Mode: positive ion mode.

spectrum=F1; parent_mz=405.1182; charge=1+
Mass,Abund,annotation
270.0522,5,
315.0502,13,C16H11O7+ loss of C4H10O2
316.0571,9,
331.0811,100,C17H15O7+ loss of C3H6O2
332.0846,20,
405.1180,51,C20H21O9+ (precursor)
END
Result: C20H21O9+; most likely C20H20O9 as [M+H]+. No structure assigned. Likely class: Flavonoids. Confidence 0.91. It comes off at 3.4 min.

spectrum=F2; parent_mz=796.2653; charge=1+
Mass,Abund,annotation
109.0300,7,
127.0410,5,
145.0305,11,
177.0574,100,C13H7N+•
178.0607,11,
303.0919,20,C9H19O11+
515.1638,7,
END
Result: Composition C36H46NO19+; not identified further. Likely class: Carboxylic acids and derivatives. Confidence 1.00. It comes off at 3.5 min.

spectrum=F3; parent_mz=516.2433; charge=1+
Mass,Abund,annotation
81.0713,6,
85.0299,16,
91.0556,7,
97.0291,10,C5H5O2+
105.0185,15,C3H5O4+
109.0302,10,
109.1018,9,C8H13+
119.0873,6,
127.0393,22,C6H7O3+
137.0615,30,
145.0285,11,C9H5O2+
145.0515,8,
147.0462,6,
159.1190,7,
177.0546,35,C10H9O3+
178.0583,16,
187.1484,32,C14H19+
188.1546,7,
215.1435,12,C15H19O+
231.0532,6,
233.1536,100,C15H21O2+
234.1571,20,
END
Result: C24H38NO11+; most likely C24H34O11 as [M+NH4]+. No structure assigned. Confidence 0.95. It comes off at 3.6 min.

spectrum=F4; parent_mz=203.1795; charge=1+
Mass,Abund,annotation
81.0705,18,C6H9+ loss of C9H14
87.0447,30,
93.0705,7,C7H9+ loss of C8H14
95.0860,78,C7H11+ loss of C8H12
96.0904,6,
101.0601,32,
105.0703,18,C8H9+ loss of C7H14
107.0859,30,C8H11+ loss of C7H12
109.1015,38,C8H13+ loss of C7H10
119.0858,60,C9H11+ loss of C6H12
121.1014,15,C9H13+ loss of C6H10
123.1170,8,C9H15+ loss of C6H8
130.0864,28,
133.1013,57,C10H13+ loss of C5H10
134.1063,8,
144.1019,11,
147.1169,37,C11H15+ loss of C4H8
148.1201,6,
158.0813,15,
161.1325,25,C12H17+ loss of C3H6
175.1482,19,C13H19+ loss of C2H4
203.1794,100,C15H23+ (precursor)
END
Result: Composition C15H23+; not identified further. Confidence 1.00. It comes off at 3.8 min.

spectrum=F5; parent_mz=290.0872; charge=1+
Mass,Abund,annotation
81.0706,8,C6H9+
84.0450,100,C4H6NO+
85.0289,17,C4H5O2+
85.0487,3,
87.0447,19,C4H7O2+
101.0600,9,C5H9O2+ loss of C6H7NO6
103.0394,22,C4H7O3+ loss of C7H9NO5
105.0196,5,
123.1184,7,
126.0550,27,C6H8NO2+ loss of C5H8O6
127.0407,5,
129.0198,7,
143.0950,4,
147.0303,4,
168.0676,6,
172.0968,36,C8H14NO3+ loss of C3H2O5
186.0786,6,
186.1124,27,
189.0393,8,C7H9O6+ loss of C4H7NO2
202.1101,7,
272.0807,5,
290.0870,22,C11H16NO8+ (precursor)
END
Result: Tentative composition C11H16NO8+. Confidence 0.76. It comes off at 3.8 min.

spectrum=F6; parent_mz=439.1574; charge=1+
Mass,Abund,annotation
127.0002,4,C3H4NaO4+
167.0314,10,C6H8NaO4+
185.0419,7,C6H10NaO5+
191.1043,12,C10H16NaO2+
227.0526,24,C8H12NaO6+
228.0565,2,
271.0423,80,C9H12NaO8+ loss of C10H16O2
272.0457,10,
289.0530,10,C9H14NaO9+ loss of C10H14O
353.1568,4,C16H26NaO7+ loss of C3H2O3
395.1676,20,C18H28NaO8+ loss of CO2
396.1709,5,
439.1573,100,C19H28NaO10+ (precursor)
END
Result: C19H28NaO10+; most likely C19H28O10 as [M+Na]+. No structure assigned. Confidence 0.98. It comes off at 3.8 min.
Structure candidates for C19H28O10 [M+Na]+, most likely first: CC(C)=CCCC(C)=CC(=O)OC1OC(COC(=O)CC(=O)O)C(O)C(O)C1O (in silico) 10% | other 90%

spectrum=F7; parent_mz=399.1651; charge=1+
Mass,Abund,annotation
81.0341,15,C5H5O+
81.0705,33,C6H9+
83.0497,5,C5H7O+
85.0290,14,C4H5O2+
87.0084,4,C3H3O3+
95.0496,4,C6H7O+
95.0861,7,C7H11+
97.0289,8,C5H5O2+
99.0454,3,
107.0859,15,C8H11+
109.0287,22,C6H5O2+
109.0652,5,C7H9O+
109.1015,19,C8H13+
123.1170,100,C9H15+
124.1203,12,
127.0391,24,C6H7O3+
129.0183,11,C5H5O4+
147.0306,7,
151.1117,73,C10H15O+
152.1171,10,
182.1538,7,
399.1654,8,C19H27O9+ (precursor)
END
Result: Composition C19H27O9+; not identified further. Confidence 0.99. It comes off at 3.8 min.

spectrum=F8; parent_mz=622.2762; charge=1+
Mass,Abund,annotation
167.0449,5,C7H7N2O3+
177.0655,5,C9H9N2O2+
221.0569,7,
251.0679,7,
278.0741,20,
279.0603,4,
287.0544,12,C14H6F3N4+
288.0581,12,
347.1707,6,
349.1807,26,
350.1907,5,
475.2259,10,
476.2315,2,
493.1677,3,
493.2340,77,C27H28F3N6+ loss of C5H7NO3
494.2365,23,
495.2411,4,
577.2551,7,C31H32F3N6O2+ loss of CH3NO
578.2674,4,C30H34F2N7O3+ loss of C2HF
604.2653,8,C32H33F3N7O2+ loss of H2O
605.2752,6,
622.2761,100,C32H35F3N7O3+ (precursor)
END
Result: Level 4: C32H34F3N7O3 | [M+H]+. It comes off at 3.9 min.

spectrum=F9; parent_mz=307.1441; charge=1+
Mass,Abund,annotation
81.0704,12,C6H9+
93.0713,4,
95.0505,4,
95.0868,5,
97.1017,7,C7H13+
107.0870,5,
111.0442,9,C6H7O2+ loss of C13H12N2
119.0493,6,C8H7O+ loss of C11H12N2O
119.0870,4,
121.1026,4,
123.0820,7,
125.0965,7,C8H13O+ loss of C11H6N2O
131.0868,4,
144.0807,9,C10H10N+ loss of C9H9NO2
147.0440,100,C9H7O2+ loss of C10H12N2
148.0472,12,
153.0929,4,
163.1115,6,C11H15O+ loss of C8H4N2O
165.0928,4,
210.1519,5,
273.1849,5,
291.1951,16,
END
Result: C19H19N2O2+; most likely C19H18N2O2 as [M+H]+. No structure assigned. Confidence 0.93. It comes off at 3.9 min.

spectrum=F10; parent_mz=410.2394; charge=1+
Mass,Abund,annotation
81.0346,10,C5H5O+
81.0710,5,C6H9+
85.0289,81,C4H5O2+
87.0082,31,C3H3O3+
97.0289,31,C5H5O2+
99.0454,15,
105.0186,97,C3H5O4+
109.0286,32,C6H5O2+
123.1180,4,C9H15+
127.0391,100,C6H7O3+
128.0435,5,
143.0945,3,
145.0493,39,C6H9O4+
159.0303,10,
202.1105,4,
203.1463,4,
231.0537,24,
249.0628,4,
254.1787,18,
317.1786,3,
319.1968,5,
337.2105,5,
END
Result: C18H36NO9+; most likely C18H32O9 as [M+NH4]+. No structure assigned. Likely class: Fatty Acyls. Confidence 0.97. It comes off at 4.0 min.
Structure candidates for C18H32O9 [M+NH4]+, most likely first: CCCCCCCCCOC1OC(COC(=O)CC(=O)O)C(O)C(O)C1O (in silico) 13% | other 87%

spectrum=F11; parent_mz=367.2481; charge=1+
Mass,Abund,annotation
79.0555,10,
81.0705,24,C6H9+
93.0704,16,C7H9+
95.0861,14,C7H11+
105.0703,19,C8H9+
107.0858,17,C8H11+
109.0662,10,
109.1025,10,
119.0870,15,
121.1013,12,C9H13+
131.0858,12,C10H11+
133.1011,20,C10H13+
145.1029,10,
147.1168,15,C11H15+
159.1168,15,C12H15+
257.1898,17,C18H25O+ loss of C3H10O4
275.2005,100,C18H27O2+ loss of C3H8O3
276.2037,28,
277.2188,9,
293.2107,11,C18H29O3+ loss of C3H6O2
349.2372,48,C21H33O4+ loss of H2O
350.2410,15,
END
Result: Composition C21H35O5+; not identified further. Confidence 1.00. It comes off at 4.1 min.

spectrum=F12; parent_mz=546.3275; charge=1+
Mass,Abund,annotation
95.0860,3,
105.0703,4,C8H9+
107.0858,3,
131.0856,4,C10H11+
133.1013,5,C10H13+
145.1012,5,C11H13+
147.0439,6,C9H7O2+
147.1167,5,C11H15+
159.1167,4,
247.2055,3,
257.1897,9,C18H25O+
275.2003,60,C18H27O2+
276.2038,14,
284.1275,5,C17H18NO3+
293.2106,8,C18H29O3+
349.2370,100,C21H33O4+ loss of C6H15NO6
350.2404,29,
END
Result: C27H48NO10+; most likely C27H44O10 as [M+NH4]+. No structure assigned. Likely class: Fatty Acyls. Confidence 0.96. It comes off at 4.1 min.

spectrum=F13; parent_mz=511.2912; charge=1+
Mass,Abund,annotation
81.0705,11,C6H9+
85.0290,15,C4H5O2+
91.0403,11,
93.0711,10,C7H9+
95.0869,11,
97.0290,13,C5H5O2+
105.0703,14,C8H9+
107.0870,9,
119.0871,11,
121.1025,8,
127.0405,10,
131.0855,13,C10H11+
133.1028,10,
145.1013,12,C11H13+
147.1168,14,C11H15+
159.1185,9,
257.1940,12,
275.2003,100,C18H27O2+
276.2032,24,
293.2159,11,
349.2370,26,C21H33O4+ loss of C6H10O5
350.2484,8,
END
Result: Composition C27H43O9+; not identified further. Confidence 0.96. It comes off at 4.1 min.
Structure candidates for C27H44O10 [M+H-H2O]+, most likely first: CCC=CCC1C(=O)C=CC1CCCCCCCC(=O)OCC(O)COC1OC(CO)C(O)C(O)C1O 26% | other 74%

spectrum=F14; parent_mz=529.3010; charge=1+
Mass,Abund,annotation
81.0713,8,
93.0713,7,
95.0869,7,
105.0703,10,C8H9+
107.0871,8,
119.0871,7,
121.1026,7,
131.0857,10,C10H11+
133.1029,9,
145.1014,12,C11H13+
147.1168,10,C11H15+
149.0978,6,
159.1189,7,
161.1345,7,
173.1347,6,
257.1895,13,C18H25O+
275.2005,100,C18H27O2+
276.2037,27,
293.2111,12,C18H29O3+
349.2370,93,C21H33O4+ loss of C6H12O6
350.2412,30,
367.2488,11,C21H35O5+ loss of C6H10O5
END
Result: C27H45O10+; most likely C27H44O10 as [M+H]+. No structure assigned. Likely class: Fatty Acyls. Confidence 0.94. It comes off at 4.2 min.
Structure candidates for C27H44O10 [M+H]+, most likely first: CCC=CCC1C(=O)C=CC1CCCCCCCC(=O)OCC(O)COC1OC(CO)C(O)C(O)C1O 13% | other 87%

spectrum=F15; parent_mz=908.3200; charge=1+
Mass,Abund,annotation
81.0347,4,
109.0286,27,C6H5O2+
127.0391,20,C6H7O3+
145.0283,13,C9H5O2+
169.0494,16,C8H9O4+
177.0546,100,C10H9O3+
178.0580,10,
229.0737,5,
285.0796,4,
303.0906,5,
345.0975,9,C18H17O7+
END
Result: C42H54NO21+; most likely C42H50O21 as [M+NH4]+. No structure assigned. Likely class: Carboxylic acids and derivatives. Confidence 0.91. It comes off at 4.2 min.

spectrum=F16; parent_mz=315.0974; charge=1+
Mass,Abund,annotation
81.0712,5,
95.0496,8,C6H7O+
123.1186,4,
141.0555,3,
150.0551,100,C8H8NO2+ loss of C8H7NO3
151.0583,12,
166.0498,19,C8H8NO3+ loss of C8H7NO2
194.0451,28,C9H8NO4+ loss of C7H7NO
282.0636,9,
283.1009,5,
297.0547,4,
297.0869,100,C16H13N2O4+ loss of H2O
298.0902,22,
315.0969,52,C16H15N2O5+ (precursor)
END
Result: Best formula C16H14N2O5 as [M+H]+; not identified further. It comes off at 4.4 min.

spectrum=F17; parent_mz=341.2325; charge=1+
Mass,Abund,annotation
79.0549,15,C6H7+
81.0705,28,C6H9+
83.0861,11,C6H11+
93.0704,18,C7H9+
95.0860,16,C7H11+
97.0652,16,C6H9O+
97.1016,25,C7H13+
107.0859,20,C8H11+
109.1016,15,C8H13+
111.0444,19,C6H7O2+
119.0856,14,C9H11+
121.1014,20,C9H13+
123.0807,27,C8H11O+
125.0962,32,C8H13O+
137.0962,21,C9H13O+
139.1120,11,C9H15O+
149.0962,20,C10H13O+ loss of C9H20O4
163.1116,12,C11H15O+ loss of C8H18O4
189.1121,23,C9H17O4+ loss of C10H16O
273.1848,25,C18H25O2+ loss of CH8O3
291.1952,100,C18H27O3+ loss of CH6O2
292.1982,24,
END
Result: Composition C19H33O5+; not identified further. Confidence 0.99. It comes off at 4.5 min.

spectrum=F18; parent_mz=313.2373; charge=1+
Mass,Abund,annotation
79.0549,23,C6H7+
81.0704,44,C6H9+
83.0861,21,C6H11+
93.0704,34,C7H9+
95.0860,46,C7H11+
97.1017,27,C7H13+
107.0859,35,C8H11+
109.1016,49,C8H13+
111.0819,19,
119.0857,28,C9H11+ loss of C9H22O4
121.1015,43,C9H13+ loss of C9H20O4
123.1169,21,C9H15+ loss of C9H18O4
125.0963,27,C8H13O+ loss of C10H20O3
133.1028,18,
135.1172,22,C10H15+ loss of C8H18O4
137.0961,42,C9H13O+ loss of C9H20O3
139.1116,33,C9H15O+ loss of C9H18O3
149.1340,19,
249.2253,28,
277.2156,82,C18H29O2+ loss of 2 H2O
295.2266,100,C18H31O3+ loss of H2O
296.2297,24,
END
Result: Composition C18H33O4+; not identified further. Confidence 1.00. It comes off at 4.5 min.

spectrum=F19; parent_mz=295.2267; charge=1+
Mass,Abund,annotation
81.0704,41,C6H9+
83.0870,17,
91.0556,17,
93.0704,31,C7H9+
95.0861,65,C7H11+
97.0663,18,
107.0860,29,C8H11+ loss of C10H20O3
109.1016,28,C8H13+ loss of C10H18O3
111.0818,20,
119.0856,30,C9H11+ loss of C9H20O3
121.1016,36,C9H13+ loss of C9H18O3
123.0820,18,
123.1170,26,C9H15+ loss of C9H16O3
133.0652,47,
135.1182,19,
137.0962,46,C9H13O+ loss of C9H18O2
139.1132,24,
232.9309,22,
249.2212,29,C17H29O+ loss of CH2O2
277.2162,83,C18H29O2+ loss of H2O
278.2234,20,
295.2256,100,C18H31O3+ (precursor)
END
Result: Level 3: C18H30O3 | [M+H]+ | FA 18:3;O or isomer. The places of the oxygens and of any double bond are not determined. Compound class: fatty acid. Co-elutes with F18, which gives this ion as a fragment: possibly formed in the source. It comes off at 4.5 min.

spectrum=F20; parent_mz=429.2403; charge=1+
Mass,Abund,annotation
81.0712,10,
93.0703,13,C7H9+
95.0869,10,
105.0712,7,
107.0870,10,
109.1023,6,C8H13+
113.0001,76,CH6O4P+
119.0869,8,
121.1026,8,
131.0871,7,
133.0648,85,C9H9O+
133.1025,4,
134.0693,4,
135.0817,4,
135.1182,8,
145.1019,6,C11H13+
149.0966,12,C10H13O+
169.0260,100,C4H10O5P+
173.1332,5,C13H17+
243.2145,18,
261.2212,63,C18H29O+ loss of C4H9O5P
262.2289,11,C18H30O+•
END
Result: Composition C22H38O6P+; not identified further. Another ion of the same compound would help confirm this. Confidence 0.96. It comes off at 4.6 min.

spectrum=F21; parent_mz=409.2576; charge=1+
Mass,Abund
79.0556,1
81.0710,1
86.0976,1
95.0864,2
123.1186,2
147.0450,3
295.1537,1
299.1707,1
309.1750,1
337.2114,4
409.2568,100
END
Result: Unassigned. It comes off at 4.7 min.

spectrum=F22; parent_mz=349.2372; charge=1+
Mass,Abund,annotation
79.0548,12,C6H7+
81.0705,28,C6H9+
91.0545,18,C7H7+
93.0704,27,C7H9+
95.0861,21,C7H11+
105.0702,21,C8H9+
107.0858,18,C8H11+
109.0653,12,C7H9O+
119.0860,19,C9H11+
121.1013,15,C9H13+
131.0857,20,C10H11+
133.1014,26,C10H13+
135.1171,12,C10H15+
145.1010,21,C11H13+
147.1169,19,C11H15+
159.1167,15,C12H15+ loss of C9H18O4
163.1120,12,C11H15O+ loss of C10H18O3
179.1432,13,C12H19O+ loss of C9H14O3
257.1902,17,C18H25O+ loss of C3H8O3
275.2004,100,C18H27O2+ loss of C3H6O2
276.2042,24,
349.2370,35,C21H33O4+ (precursor)
END
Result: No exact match. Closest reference: FA 18:2;O3 ([M+H-2H2O]+ 293.2111), shifted by +56.0262 (+C3H4O). That gives C21H33O4+. Treat the relationship as a lead only. It comes off at 4.7 min.

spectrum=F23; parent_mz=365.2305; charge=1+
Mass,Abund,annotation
81.0705,3,C6H9+
91.0555,1,
93.0709,1,C7H9+
95.0869,2,
107.0867,1,C8H11+
109.1015,5,C8H13+
119.0873,2,
121.1025,1,
123.0819,1,
123.1179,1,C9H15+
131.0862,2,C10H11+
133.1026,2,
137.0974,1,
145.1029,1,
147.1184,1,
155.1068,3,C9H15O2+
173.1174,8,C9H17O3+ loss of C10H17NaO2
257.1928,1,
275.2001,11,C18H27O2+ loss of CH7NaO3
277.2203,2,
349.2373,5,
365.2298,100,C19H34NaO5+ (precursor)
END
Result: C19H34NaO5+; most likely C19H34O5 as [M+Na]+. No structure assigned. Another ion of the same compound would help confirm this. Confidence 0.92. It comes off at 4.7 min.

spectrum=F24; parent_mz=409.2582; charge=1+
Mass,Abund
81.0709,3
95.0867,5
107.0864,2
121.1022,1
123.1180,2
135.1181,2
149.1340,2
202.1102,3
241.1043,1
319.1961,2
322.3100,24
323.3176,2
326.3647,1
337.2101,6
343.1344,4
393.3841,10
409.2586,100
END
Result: No confident match or formula. It comes off at 4.8 min.

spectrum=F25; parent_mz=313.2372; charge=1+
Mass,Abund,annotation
79.0548,4,C6H7+
81.0705,10,C6H9+
93.0703,8,C7H9+
95.0494,5,C6H7O+
95.0861,13,C7H11+
99.0809,8,C6H11O+
107.0859,6,C8H11+
109.1014,7,C8H13+
119.0856,4,C9H11+ loss of C9H22O4
121.1014,7,C9H13+ loss of C9H20O4
127.1120,4,C8H15O+ loss of C10H18O3
133.1012,4,C10H13+ loss of C8H20O4
135.1169,5,C10H15+ loss of C8H18O4
137.0961,6,C9H13O+ loss of C9H20O3
151.1118,11,C10H15O+ loss of C8H18O3
165.1274,5,C11H17O+ loss of C7H16O3
186.2220,4,
221.1532,4,
277.2161,56,C18H29O2+ loss of 2 H2O
278.2196,14,
295.2267,100,C18H31O3+ loss of H2O
296.2300,27,
END
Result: Level 3: related to FA 18:2;O, with +O (+15.9949 Da). So [M+H]+ of C18H32O4. Treat the relationship as a lead only. It comes off at 4.9 min.

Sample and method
Organism or sample type: Zea mays
Acquired on: Q-Exactive
This injection: method: Q-Exactive LC-MS/MS; health: infected
Study: 3D-Maize I
Keywords: Maize, Metabolomics, LC-MS/MS
Repository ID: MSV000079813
